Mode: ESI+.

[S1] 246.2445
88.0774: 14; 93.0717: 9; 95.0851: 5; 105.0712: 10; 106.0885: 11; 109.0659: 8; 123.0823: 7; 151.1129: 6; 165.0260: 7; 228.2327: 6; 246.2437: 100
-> Composition C14H32NO2+; not identified further. Class: Fatty Acyls. Estimated probability 1.00. Observed at 5.1 min.
Annotated peaks: 93.0717 = C7H9+; 95.0851 = C7H11+; 228.2327 = C14H30NO+ (H2O lost); 246.2437 = C14H32NO2+ (precursor)

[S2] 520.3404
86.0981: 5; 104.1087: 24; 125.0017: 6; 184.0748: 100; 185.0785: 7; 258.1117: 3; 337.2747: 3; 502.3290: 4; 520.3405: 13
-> LPC 18:2, C26H50NO7P, [M+H]+; lysophosphatidylcholine by its class-specific fragments. Observed at 6.8 min.
Annotated peaks: 86.0981 = C5H12N+; 104.1087 = C5H14NO+; 125.0017 = C2H6O4P+; 184.0748 = C5H15NO4P+; 502.3290 = C26H49NO6P+ (H2O lost); 520.3405 = C26H51NO7P+ (precursor)

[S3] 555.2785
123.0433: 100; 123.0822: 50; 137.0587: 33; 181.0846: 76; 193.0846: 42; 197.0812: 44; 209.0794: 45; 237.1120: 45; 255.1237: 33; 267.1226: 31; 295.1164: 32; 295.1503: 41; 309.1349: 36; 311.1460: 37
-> Unassigned. Observed at 9.3 min.

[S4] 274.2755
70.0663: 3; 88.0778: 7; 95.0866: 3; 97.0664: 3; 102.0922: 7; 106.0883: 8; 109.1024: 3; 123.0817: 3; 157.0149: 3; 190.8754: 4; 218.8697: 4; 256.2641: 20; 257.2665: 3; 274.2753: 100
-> Composition C16H36NO2+; not identified further. Estimated probability 0.95. Observed at 13.2 min.
Possible structures (probability): 38% Lauryldiethanolamine, CCCCCCCCCCCCN(CCO)CCO as [M+H]+; 22% Palmitic acid, CCCCCCCCCCCCCCCC(=O)O as [M+NH4]+; 4% Methyl pentadecanoate, CCCCCCCCCCCCCCC(=O)OC as [M+NH4]+; 36% not listed
Annotated peaks: 70.0663 = C4H8N+; 88.0778 = C4H10NO+; 95.0866 = C7H11+; 97.0664 = C6H9O+; 102.0922 = C5H12NO+; 106.0883 = C4H12NO2+; 109.1024 = C8H13+; 256.2641 = C16H34NO+ (H2O lost); 274.2753 = C16H36NO2+ (precursor)

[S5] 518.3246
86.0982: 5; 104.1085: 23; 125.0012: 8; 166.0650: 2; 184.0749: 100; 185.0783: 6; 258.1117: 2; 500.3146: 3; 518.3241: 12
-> [M+H]+ of LPC 18:3, C26H48NO7P (rule-based lipid annotation). Observed at 6.5 min.
Annotated peaks: 86.0982 = C5H12N+; 104.1085 = C5H14NO+; 125.0012 = C2H6O4P+; 184.0749 = C5H15NO4P+; 518.3241 = C26H49NO7P+ (precursor)

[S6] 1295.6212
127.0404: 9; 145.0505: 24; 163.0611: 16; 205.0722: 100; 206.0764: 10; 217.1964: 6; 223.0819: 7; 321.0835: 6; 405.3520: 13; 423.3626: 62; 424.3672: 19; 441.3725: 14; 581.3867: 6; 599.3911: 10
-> Composition C61H99O29+; not identified further. Estimated probability 0.99. Observed at 5.0 min.
Annotated peaks: 127.0404 = C6H7O3+; 145.0505 = C6H9O4+; 163.0611 = C6H11O5+; 205.0722 = C8H13O6+; 217.1964 = C16H25+; 223.0819 = C8H15O7+; 321.0835 = C12H17O10+; 405.3520 = C30H45+; 423.3626 = C30H47O+; 441.3725 = C30H49O2+

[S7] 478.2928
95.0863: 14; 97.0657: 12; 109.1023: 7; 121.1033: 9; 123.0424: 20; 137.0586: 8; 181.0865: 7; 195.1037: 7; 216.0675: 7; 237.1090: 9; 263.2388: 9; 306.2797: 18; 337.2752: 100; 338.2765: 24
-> Level 3: LPE 18:2 | C23H44NO7P | [M+H]+. Observed at 6.7 min.
Annotated peaks: 95.0863 = C7H11+; 97.0657 = C6H9O+; 109.1023 = C8H13+; 121.1033 = C9H13+; 181.0865 = C10H13O3+; 263.2388 = C18H31O+; 306.2797 = C20H36NO+; 337.2752 = C21H37O3+

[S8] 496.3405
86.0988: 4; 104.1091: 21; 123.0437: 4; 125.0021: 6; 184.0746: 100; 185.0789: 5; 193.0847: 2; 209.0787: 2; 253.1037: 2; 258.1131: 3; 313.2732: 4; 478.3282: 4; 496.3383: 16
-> lysophosphatidylcholine; LPC 16:0; C24H50NO7P; [M+H]+. Observed at 7.0 min.
Annotated peaks: 104.1091 = C5H14NO+; 125.0021 = C2H6O4P+; 184.0746 = C5H15NO4P+

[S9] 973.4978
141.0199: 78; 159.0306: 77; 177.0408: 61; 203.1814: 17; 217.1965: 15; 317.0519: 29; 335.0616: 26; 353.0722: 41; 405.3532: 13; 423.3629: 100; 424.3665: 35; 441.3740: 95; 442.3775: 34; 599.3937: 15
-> C48H77O20+; most likely C48H76O20 as [M+H]+. No structure assigned. Estimated probability 0.99. Observed at 5.6 min.
Annotated peaks: 141.0199 = C6H5O4+; 159.0306 = C6H7O5+; 177.0408 = C6H9O6+; 203.1814 = C15H23+; 217.1965 = C16H25+; 317.0519 = C12H13O10+; 405.3532 = C30H45+; 423.3629 = C30H47O+; 441.3740 = C30H49O2+; 599.3937 = C36H55O7+

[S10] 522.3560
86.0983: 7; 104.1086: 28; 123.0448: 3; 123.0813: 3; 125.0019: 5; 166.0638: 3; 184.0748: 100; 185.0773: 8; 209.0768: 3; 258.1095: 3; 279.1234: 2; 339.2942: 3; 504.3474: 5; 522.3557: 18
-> Lipid: LPC 18:1 (C26H52NO7P, [M+H]+). Observed at 7.2 min.
Annotated peaks: 86.0983 = C5H12N+; 104.1086 = C5H14NO+; 125.0019 = C2H6O4P+; 184.0748 = C5H15NO4P+; 504.3474 = C26H51NO6P+ (H2O lost); 522.3557 = C26H53NO7P+ (precursor)

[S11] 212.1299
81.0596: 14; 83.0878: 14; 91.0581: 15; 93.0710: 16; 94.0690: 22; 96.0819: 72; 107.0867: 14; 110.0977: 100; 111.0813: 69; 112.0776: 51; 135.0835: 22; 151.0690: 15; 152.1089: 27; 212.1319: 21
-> Composition C11H18NO3+; not identified further. Estimated probability 0.99. Observed at 13.1 min.
Annotated peaks: 83.0878 = C6H11+; 93.0710 = C7H9+; 96.0819 = C6H10N+; 107.0867 = C8H11+; 110.0977 = C7H12N+; 111.0813 = C7H11O+; 112.0776 = C6H10NO+; 135.0835 = C9H11O+ (C2H7NO2 lost); 152.1089 = C9H14NO+ (C2H4O2 lost); 212.1319 = C11H18NO3+ (precursor)

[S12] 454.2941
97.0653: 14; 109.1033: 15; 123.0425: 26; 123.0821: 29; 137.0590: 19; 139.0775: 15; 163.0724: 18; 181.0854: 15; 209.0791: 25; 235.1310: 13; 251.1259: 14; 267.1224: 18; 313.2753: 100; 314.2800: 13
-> LPE 16:0, C21H44NO7P, [M+H]+; lysophosphatidylethanolamine by its class-specific fragments. Observed at 6.9 min.
Annotated peaks: 97.0653 = C6H9O+; 109.1033 = C8H13+; 139.0775 = C8H11O2+; 313.2753 = C19H37O3+

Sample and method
Organism or sample type: Vigna unguiculata
Instrument: maXis
Study design: Untargeted mass spectrometry of methanol extracts from legume (cowpea) food samples, part of a legume consumption study that also involved human urine. Samples are cowpea varieties and a few complex food samples, with blanks.
Strain: TUKARA
Extract: methanol
Dataset: legume consumption untargeted MS data
MassIVE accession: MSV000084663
